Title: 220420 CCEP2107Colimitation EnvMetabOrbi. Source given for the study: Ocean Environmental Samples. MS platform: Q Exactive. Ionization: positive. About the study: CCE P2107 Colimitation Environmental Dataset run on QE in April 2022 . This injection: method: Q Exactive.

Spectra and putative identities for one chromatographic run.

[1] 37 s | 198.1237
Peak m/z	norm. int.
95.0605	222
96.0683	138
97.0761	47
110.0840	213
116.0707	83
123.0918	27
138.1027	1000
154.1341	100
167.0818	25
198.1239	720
The ion is C9H16N3O2+. Class: Carboxylic acids and derivatives. Estimated probability 0.99.
Peaks: 198.1239 = C9H16N3O2+ (precursor); 154.1341 = C8H16N3+; 138.1027 = C7H12N3+; 116.0707 = C5H10NO2+; 97.0761 = C5H9N2+; 95.0605 = C5H7N2+

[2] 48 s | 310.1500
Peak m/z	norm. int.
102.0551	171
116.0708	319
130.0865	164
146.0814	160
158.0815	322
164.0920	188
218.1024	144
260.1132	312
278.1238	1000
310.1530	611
Unassigned.

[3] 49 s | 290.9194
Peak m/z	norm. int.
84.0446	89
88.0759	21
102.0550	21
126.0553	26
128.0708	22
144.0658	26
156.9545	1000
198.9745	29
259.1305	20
Not annotated.

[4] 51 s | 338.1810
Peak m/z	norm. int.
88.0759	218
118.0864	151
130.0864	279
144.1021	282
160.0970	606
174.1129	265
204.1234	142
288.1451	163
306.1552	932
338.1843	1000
No annotation.

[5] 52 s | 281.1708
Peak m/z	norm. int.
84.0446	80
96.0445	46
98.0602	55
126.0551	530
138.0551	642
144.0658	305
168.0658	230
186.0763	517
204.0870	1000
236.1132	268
Ion C11H25N2O6+, likely [M+NH4]+ of C11H21NO6; structure open. Class: Organooxygen compounds. Estimated probability 0.93.
Possible structures for C11H21NO6 [M+NH4]+ (probability): 0.41 CC(=O)NC1C(OC(C)C)OC(CO)C(O)C1O; 0.26 CCCOC1OC(CO)C(O)C(O)C1NC(C)=O; 0.33 something else
Peaks: 236.1132 = C9H18NO6+; 204.0870 = C8H14NO5+; 186.0763 = C8H12NO4+; 168.0658 = C8H10NO3+; 144.0658 = C6H10NO3+; 138.0551 = C7H8NO2+; 126.0551 = C6H8NO2+; 98.0602 = C5H8NO+; 96.0445 = C5H6NO+; 84.0446 = C4H6NO+

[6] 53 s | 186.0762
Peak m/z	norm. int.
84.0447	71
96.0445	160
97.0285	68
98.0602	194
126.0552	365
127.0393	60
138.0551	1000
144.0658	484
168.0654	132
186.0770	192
The ion is C8H12NO4+. Class: Organooxygen compounds. May be an in-source fragment. Estimated probability 1.00. Co-elutes with 5, which gives this ion as a fragment: possibly formed in the source.
Peaks: 186.0770 = C8H12NO4+ (precursor); 168.0654 = C8H10NO3+; 144.0658 = C6H10NO3+; 138.0551 = C7H8NO2+; 127.0393 = C6H7O3+; 126.0552 = C6H8NO2+; 98.0602 = C5H8NO+; 97.0285 = C5H5O2+; 96.0445 = C5H6NO+; 84.0447 = C4H6NO+

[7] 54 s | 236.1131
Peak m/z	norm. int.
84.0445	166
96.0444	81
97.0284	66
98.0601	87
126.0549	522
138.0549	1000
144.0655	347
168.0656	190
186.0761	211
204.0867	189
[M+H]+, C9H17NO6, COC1OC(CO)C(O)C(O)C1NC(C)=O, Methyl 2-acetamido-2-deoxy-beta-D-glucopyranoside [level 2]. Class: Organic oxygen compounds > Organooxygen compounds. Possibly an in-source product of 5.
Peaks: 204.0867 = C8H14NO5+ HexNAc oxonium; 186.0761 = C8H12NO4+; 168.0656 = C8H10NO3+; 144.0655 = C6H10NO3+; 138.0549 = C7H8NO2+; 126.0549 = C6H8NO2+; 96.0444 = C5H6NO+; 84.0445 = C4H6NO+

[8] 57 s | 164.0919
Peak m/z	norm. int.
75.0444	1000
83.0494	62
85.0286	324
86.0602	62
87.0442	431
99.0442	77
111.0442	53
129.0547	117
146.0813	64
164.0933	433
The ion is C6H14NO4+. Class: Organooxygen compounds. Estimated probability 1.00.
Peaks: 164.0933 = C6H14NO4+ (precursor); 146.0813 = C6H12NO3+; 129.0547 = C6H9O3+; 111.0442 = C6H7O2+; 99.0442 = C5H7O2+; 87.0442 = C4H7O2+; 86.0602 = C4H8NO+; 85.0286 = C4H5O2+; 83.0494 = C5H7O+; 75.0444 = C3H7O2+

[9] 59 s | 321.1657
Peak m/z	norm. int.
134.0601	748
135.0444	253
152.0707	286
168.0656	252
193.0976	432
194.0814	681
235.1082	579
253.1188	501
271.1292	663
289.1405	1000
Ion C13H25N2O7+, likely [M+H]+ of C13H24N2O7; structure open. Estimated probability 0.89.
Peaks: 289.1405 = C12H21N2O6+; 271.1292 = C12H19N2O5+; 253.1188 = C12H17N2O4+; 235.1082 = C12H15N2O3+; 194.0814 = C10H12NO3+; 193.0976 = C10H13N2O2+; 168.0656 = C8H10NO3+; 152.0707 = C8H10NO2+; 135.0444 = C8H7O2+; 134.0601 = C8H8NO+

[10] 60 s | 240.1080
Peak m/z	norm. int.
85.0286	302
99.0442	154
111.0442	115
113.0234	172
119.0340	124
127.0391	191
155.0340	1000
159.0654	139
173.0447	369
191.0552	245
Ion C8H18NO7+, likely [M+NH4]+ of C8H14O7; structure open. Estimated probability 0.99.
Peaks: 191.0552 = C7H11O6+; 173.0447 = C7H9O5+; 159.0654 = C7H11O4+; 155.0340 = C7H7O4+; 127.0391 = C6H7O3+; 119.0340 = C4H7O4+; 113.0234 = C5H5O3+; 111.0442 = C6H7O2+; 99.0442 = C5H7O2+; 85.0286 = C4H5O2+

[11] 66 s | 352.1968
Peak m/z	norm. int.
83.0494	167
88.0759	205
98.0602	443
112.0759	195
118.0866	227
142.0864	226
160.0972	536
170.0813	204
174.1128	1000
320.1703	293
Not annotated.

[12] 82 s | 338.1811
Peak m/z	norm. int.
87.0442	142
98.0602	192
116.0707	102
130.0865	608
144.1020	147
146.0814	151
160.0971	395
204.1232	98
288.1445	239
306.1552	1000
Unassigned.

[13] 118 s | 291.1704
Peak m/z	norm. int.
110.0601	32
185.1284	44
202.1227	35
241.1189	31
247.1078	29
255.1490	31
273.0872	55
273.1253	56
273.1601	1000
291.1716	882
Ion C16H23N2O3+, likely [M+H]+ of C16H22N2O3; structure open. Estimated probability 0.75.
Possible structures for C16H22N2O3 [M+H]+ (probability): 0.12 Procaterol, CCC(NC(C)C)C(O)c1ccc(O)c2nc(O)ccc12; 0.88 something else
Peaks: 291.1716 = C16H23N2O3+ (precursor); 273.1601 = C16H21N2O2+; 185.1284 = C9H17N2O2+

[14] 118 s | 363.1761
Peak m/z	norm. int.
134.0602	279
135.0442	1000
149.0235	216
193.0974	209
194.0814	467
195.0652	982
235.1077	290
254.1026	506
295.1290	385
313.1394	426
Ion C15H27N2O8+, likely [M+H]+ of C15H26N2O8; structure open. Class: Organooxygen compounds. Estimated probability 0.97.
Possible structures for C15H26N2O8 [M+H]+ (probability): 0.14 COC(=O)C1(OC)CC(O)C(NC(C)=O)C(C(NC(C)=O)C(C)O)O1 (in silico); 0.86 something else
Peaks: 313.1394 = C14H21N2O6+; 295.1290 = C14H19N2O5+; 254.1026 = C12H16NO5+; 235.1077 = C12H15N2O3+; 195.0652 = C10H11O4+; 194.0814 = C10H12NO3+; 193.0974 = C10H13N2O2+; 149.0235 = C8H5O3+; 135.0442 = C8H7O2+; 134.0602 = C8H8NO+

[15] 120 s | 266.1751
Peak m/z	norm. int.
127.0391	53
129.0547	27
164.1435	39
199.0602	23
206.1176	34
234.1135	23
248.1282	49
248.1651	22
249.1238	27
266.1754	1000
The ion is C15H24NO3+. Estimated probability 0.93.
Peaks: 266.1754 = C15H24NO3+ (precursor); 248.1651 = C15H22NO2+; 206.1176 = C12H16NO2+; 164.1435 = C11H18N+; 129.0547 = C6H9O3+; 127.0391 = C6H7O3+

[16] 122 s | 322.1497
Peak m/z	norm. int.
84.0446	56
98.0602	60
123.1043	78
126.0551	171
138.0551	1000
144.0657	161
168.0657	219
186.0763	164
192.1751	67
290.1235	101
Ion C13H24NO8+, likely [M+H]+ of C13H23NO8; structure open. Class: Organooxygen compounds. Estimated probability 0.96.
Possible structures for C13H23NO8 [M+H]+ (probability): 0.30 COC(=O)C(C)OC1C(O)C(CO)OC(OC)C1NC(C)=O; 0.03 CC(=O)NC1C(OCCCCC(=O)O)OC(CO)C(O)C1O; 0.67 something else
Peaks: 290.1235 = C12H20NO7+; 186.0763 = C8H12NO4+; 168.0657 = C8H10NO3+; 144.0657 = C6H10NO3+; 138.0551 = C7H8NO2+; 126.0551 = C6H8NO2+; 98.0602 = C5H8NO+; 84.0446 = C4H6NO+

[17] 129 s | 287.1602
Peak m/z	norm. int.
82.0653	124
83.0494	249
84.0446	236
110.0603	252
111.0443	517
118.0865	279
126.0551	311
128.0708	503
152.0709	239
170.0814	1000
The ion is C13H23N2O5+. Estimated probability 0.98.
Peaks: 170.0814 = C8H12NO3+; 152.0709 = C8H10NO2+; 128.0708 = C6H10NO2+; 126.0551 = C6H8NO2+; 118.0865 = C5H12NO2+; 111.0443 = C6H7O2+; 110.0603 = C6H8NO+; 84.0446 = C4H6NO+; 83.0494 = C5H7O+; 82.0653 = C5H8N+

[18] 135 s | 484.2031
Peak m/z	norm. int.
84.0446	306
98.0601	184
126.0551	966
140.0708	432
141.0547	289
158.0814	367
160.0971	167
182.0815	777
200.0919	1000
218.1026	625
The ion is C19H34NO13+. Class: Organooxygen compounds. Estimated probability 0.97.
Peaks: 218.1026 = C9H16NO5+; 200.0919 = C9H14NO4+; 182.0815 = C9H12NO3+; 160.0971 = C7H14NO3+; 158.0814 = C7H12NO3+; 141.0547 = C7H9O3+; 140.0708 = C7H10NO2+; 126.0551 = C6H8NO2+; 98.0601 = C5H8NO+; 84.0446 = C4H6NO+

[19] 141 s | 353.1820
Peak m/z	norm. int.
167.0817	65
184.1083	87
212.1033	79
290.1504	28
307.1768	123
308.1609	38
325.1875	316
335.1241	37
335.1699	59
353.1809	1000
The ion is C16H25N4O5+. Estimated probability 1.00.
Peaks: 353.1809 = C16H25N4O5+ (precursor); 325.1875 = C15H25N4O4+; 308.1609 = C15H22N3O4+; 307.1768 = C15H23N4O3+; 290.1504 = C15H20N3O3+; 212.1033 = C9H14N3O3+; 184.1083 = C8H14N3O2+; 167.0817 = C8H11N2O2+

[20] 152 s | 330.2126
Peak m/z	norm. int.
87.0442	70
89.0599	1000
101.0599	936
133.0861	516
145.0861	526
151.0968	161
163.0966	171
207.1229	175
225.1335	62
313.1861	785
Ion C13H32NO8+, likely [M+NH4]+ of C13H28O8; structure open. Class: Glycerolipids. Estimated probability 0.99.
Possible structures for C13H28O8 [M+NH4]+ (probability): 0.07 OCCOCCOCCOCC(O)COCCOCCO (in silico); 0.04 OCCOCCOCCOCCOCC(O)COCCO (in silico); 0.03 pentaerythritol ethoxylate (3/4 EO/OH), OCCOCC(COCCO)(COCCO)COCCO; 0.86 something else
Peaks: 313.1861 = C13H29O8+; 225.1335 = C9H21O6+; 163.0966 = C7H15O4+; 151.0968 = C6H15O4+; 145.0861 = C7H13O3+; 133.0861 = C6H13O3+; 101.0599 = C5H9O2+; 89.0599 = C4H9O2+; 87.0442 = C4H7O2+

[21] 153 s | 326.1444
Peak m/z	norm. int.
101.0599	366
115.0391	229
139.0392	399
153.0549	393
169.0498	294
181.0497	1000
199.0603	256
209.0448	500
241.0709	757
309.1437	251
The ion is C12H24NO9+. Estimated probability 0.97.
Peaks: 241.0709 = C11H13O6+; 209.0448 = C10H9O5+; 199.0603 = C9H11O5+; 181.0497 = C9H9O4+; 169.0498 = C8H9O4+; 153.0549 = C8H9O3+; 139.0392 = C7H7O3+; 115.0391 = C5H7O3+; 101.0599 = C5H9O2+

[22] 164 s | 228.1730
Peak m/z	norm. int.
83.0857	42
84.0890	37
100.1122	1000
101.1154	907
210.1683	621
Unknown.

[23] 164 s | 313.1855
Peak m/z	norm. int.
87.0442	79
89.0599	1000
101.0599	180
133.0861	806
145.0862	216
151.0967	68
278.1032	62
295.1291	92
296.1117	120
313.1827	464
Ion C13H29O8+, likely [M+H]+ of C13H28O8; structure open. Class: Glycerolipids. Estimated probability 0.97.
Peaks: 313.1827 = C13H29O8+ (precursor); 151.0967 = C6H15O4+; 145.0862 = C7H13O3+; 133.0861 = C6H13O3+; 101.0599 = C5H9O2+; 89.0599 = C4H9O2+; 87.0442 = C4H7O2+

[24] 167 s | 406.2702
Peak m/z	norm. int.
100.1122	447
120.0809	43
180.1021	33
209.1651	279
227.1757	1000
Ion C22H36N3O4+, likely [M+H]+ of C22H35N3O4; structure open. Class: Carboxylic acids and derivatives. Estimated probability 0.97.
Peaks: 227.1757 = C12H23N2O2+; 209.1651 = C12H21N2O+; 120.0809 = C8H10N+; 100.1122 = C6H14N+

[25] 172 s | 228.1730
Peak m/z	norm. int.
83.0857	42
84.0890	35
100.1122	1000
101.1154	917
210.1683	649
Unassigned.

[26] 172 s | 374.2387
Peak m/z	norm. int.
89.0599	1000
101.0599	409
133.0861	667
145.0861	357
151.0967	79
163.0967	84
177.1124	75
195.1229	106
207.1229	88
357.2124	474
Ion C15H36NO9+, likely [M+NH4]+ of C15H32O9; structure open. Class: Glycerolipids. Estimated probability 1.00.
Peaks: 357.2124 = C15H33O9+; 195.1229 = C8H19O5+; 177.1124 = C8H17O4+; 163.0967 = C7H15O4+; 151.0967 = C6H15O4+; 145.0861 = C7H13O3+; 133.0861 = C6H13O3+; 101.0599 = C5H9O2+; 89.0599 = C4H9O2+

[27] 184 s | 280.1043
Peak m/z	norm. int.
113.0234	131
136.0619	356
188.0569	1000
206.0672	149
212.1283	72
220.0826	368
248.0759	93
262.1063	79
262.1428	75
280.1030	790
Ion C11H14N5O4+, likely [M+H]+ of C11H13N5O4; structure open. Class: Carboxylic acids and derivatives. Estimated probability 0.96.
Possible structures for C11H13N5O4 [M+H]+ (probability): 0.17 COC(=O)CC(Nc1ncnc2nc[nH]c12)C(=O)OC (in silico); 0.83 something else
Peaks: 280.1030 = C11H14N5O4+ (precursor); 220.0826 = C9H10N5O2+; 206.0672 = C8H8N5O2+; 188.0569 = C8H6N5O+; 136.0619 = C5H6N5+; 113.0234 = C5H5O3+

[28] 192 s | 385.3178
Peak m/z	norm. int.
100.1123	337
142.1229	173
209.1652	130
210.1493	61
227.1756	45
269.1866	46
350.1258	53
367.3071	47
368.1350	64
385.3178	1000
Ion C20H41N4O3+, likely [M+H]+ of C20H40N4O3; structure open. Class: Carboxylic acids and derivatives. Estimated probability 0.96.
Possible structures for C20H40N4O3 [M+H]+ (probability): 0.19 CC(=O)NCCCCCCNC(=O)CCCCC(=O)NCCCCCCN (in silico); 0.81 something else
Peaks: 385.3178 = C20H41N4O3+ (precursor); 367.3071 = C20H39N4O2+; 269.1866 = C14H25N2O3+; 227.1756 = C12H23N2O2+; 210.1493 = C12H20NO2+; 209.1652 = C12H21N2O+; 142.1229 = C8H16NO+; 100.1123 = C6H14N+

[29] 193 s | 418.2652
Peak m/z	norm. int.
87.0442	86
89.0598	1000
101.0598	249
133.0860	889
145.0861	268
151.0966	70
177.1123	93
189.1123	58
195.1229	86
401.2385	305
Ion C17H40NO10+, likely [M+NH4]+ of C17H36O10; structure open. Class: Glycerolipids. Estimated probability 1.00.
Possible structures for C17H36O10 [M+NH4]+ (probability): 0.08 OCCOCCOCCOCCOCCOCC(O)COCCOCCO (in silico); 0.07 OCCOCCOCCOCCOCC(O)COCCOCCOCCO (in silico); 0.85 something else
Peaks: 401.2385 = C17H37O10+; 195.1229 = C8H19O5+; 189.1123 = C9H17O4+; 177.1123 = C8H17O4+; 151.0966 = C6H15O4+; 145.0861 = C7H13O3+; 133.0860 = C6H13O3+; 101.0598 = C5H9O2+; 89.0598 = C4H9O2+; 87.0442 = C4H7O2+

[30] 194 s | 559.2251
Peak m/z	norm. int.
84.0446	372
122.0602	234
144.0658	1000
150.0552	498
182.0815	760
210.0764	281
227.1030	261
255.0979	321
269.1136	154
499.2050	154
Ion C23H35N4O12+, likely [M+H]+ of C23H34N4O12; structure open. Estimated probability 0.90.
Peaks: 499.2050 = C21H31N4O10+; 269.1136 = C12H17N2O5+; 255.0979 = C11H15N2O5+; 227.1030 = C10H15N2O4+; 210.0764 = C10H12NO4+; 182.0815 = C9H12NO3+; 150.0552 = C8H8NO2+; 144.0658 = C6H10NO3+; 122.0602 = C7H8NO+; 84.0446 = C4H6NO+

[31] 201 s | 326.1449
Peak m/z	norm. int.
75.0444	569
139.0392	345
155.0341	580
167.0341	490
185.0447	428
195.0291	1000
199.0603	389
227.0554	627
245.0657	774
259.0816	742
The ion is C12H24NO9+. Estimated probability 0.97.
Peaks: 259.0816 = C11H15O7+; 245.0657 = C10H13O7+; 227.0554 = C10H11O6+; 199.0603 = C9H11O5+; 195.0291 = C9H7O5+; 167.0341 = C8H7O4+; 155.0341 = C7H7O4+; 139.0392 = C7H7O3+; 75.0444 = C3H7O2+

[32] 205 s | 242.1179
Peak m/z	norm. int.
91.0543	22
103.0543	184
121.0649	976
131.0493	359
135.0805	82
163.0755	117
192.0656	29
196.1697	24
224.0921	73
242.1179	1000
Ion C15H16NO2+, likely [M]+ of C15H16NO2; structure open. Estimated probability 0.86.
Possible structures for C15H16NO2 [M]+ (probability): 0.16 methyl 3-phenyl-2-pyridin-1-ium-1-ylpropanoate, COC(=O)C(Cc1ccccc1)[n+]1ccccc1; 0.84 something else
Peaks: 242.1179 = C15H16NO2+ (precursor); 163.0755 = C10H11O2+; 135.0805 = C9H11O+; 131.0493 = C9H7O+; 121.0649 = C8H9O+; 103.0543 = C8H7+

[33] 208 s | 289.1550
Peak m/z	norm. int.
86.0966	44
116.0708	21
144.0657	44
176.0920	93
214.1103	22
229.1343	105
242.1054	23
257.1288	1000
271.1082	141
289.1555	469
The ion is C16H21N2O3+. Estimated probability 1.00.
Peaks: 289.1555 = C16H21N2O3+ (precursor); 257.1288 = C15H17N2O2+; 229.1343 = C14H17N2O+; 144.0657 = C6H10NO3+; 86.0966 = C5H12N+

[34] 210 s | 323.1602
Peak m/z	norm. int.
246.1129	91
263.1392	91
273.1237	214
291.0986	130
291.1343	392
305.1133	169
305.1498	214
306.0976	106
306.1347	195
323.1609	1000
Tentative composition C16H23N2O5+. Estimated probability 0.84.
Peaks: 323.1609 = C16H23N2O5+ (precursor); 306.1347 = C16H20NO5+; 305.1498 = C16H21N2O4+; 291.1343 = C15H19N2O4+; 273.1237 = C15H17N2O3+; 263.1392 = C14H19N2O3+; 246.1129 = C14H16NO3+

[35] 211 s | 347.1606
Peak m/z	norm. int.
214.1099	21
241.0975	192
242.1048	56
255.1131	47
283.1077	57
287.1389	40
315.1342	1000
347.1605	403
The ion is C18H23N2O5+. Estimated probability 1.00.
Peaks: 347.1605 = C18H23N2O5+ (precursor); 315.1342 = C17H19N2O4+; 283.1077 = C16H15N2O3+; 255.1131 = C15H15N2O2+; 241.0975 = C14H13N2O2+

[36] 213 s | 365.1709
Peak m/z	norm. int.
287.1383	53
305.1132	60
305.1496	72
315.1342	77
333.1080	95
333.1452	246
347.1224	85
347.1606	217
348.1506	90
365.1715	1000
The ion is C18H25N2O6+. Estimated probability 0.98.
Peaks: 365.1715 = C18H25N2O6+ (precursor); 347.1606 = C18H23N2O5+; 333.1452 = C17H21N2O5+; 315.1342 = C17H19N2O4+; 305.1496 = C16H21N2O4+; 305.1132 = C15H17N2O5+; 287.1383 = C16H19N2O3+

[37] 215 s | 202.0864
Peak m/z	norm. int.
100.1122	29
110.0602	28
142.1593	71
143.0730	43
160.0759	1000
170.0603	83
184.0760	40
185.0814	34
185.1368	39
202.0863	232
The ion is C12H12NO2+. Class: Indoles and derivatives. Estimated probability 1.00.
Peaks: 202.0863 = C12H12NO2+ (precursor); 184.0760 = C12H10NO+; 170.0603 = C11H8NO+; 160.0759 = C10H10NO+

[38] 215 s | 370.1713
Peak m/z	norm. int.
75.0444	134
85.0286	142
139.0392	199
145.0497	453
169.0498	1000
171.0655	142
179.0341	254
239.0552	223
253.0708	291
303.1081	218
Ion C14H28NO10+, likely [M+NH4]+ of C14H24O10; structure open. Estimated probability 0.90.
Peaks: 303.1081 = C13H19O8+; 253.0708 = C12H13O6+; 239.0552 = C11H11O6+; 179.0341 = C9H7O4+; 171.0655 = C8H11O4+; 169.0498 = C8H9O4+; 145.0497 = C6H9O4+; 139.0392 = C7H7O3+; 85.0286 = C4H5O2+; 75.0444 = C3H7O2+
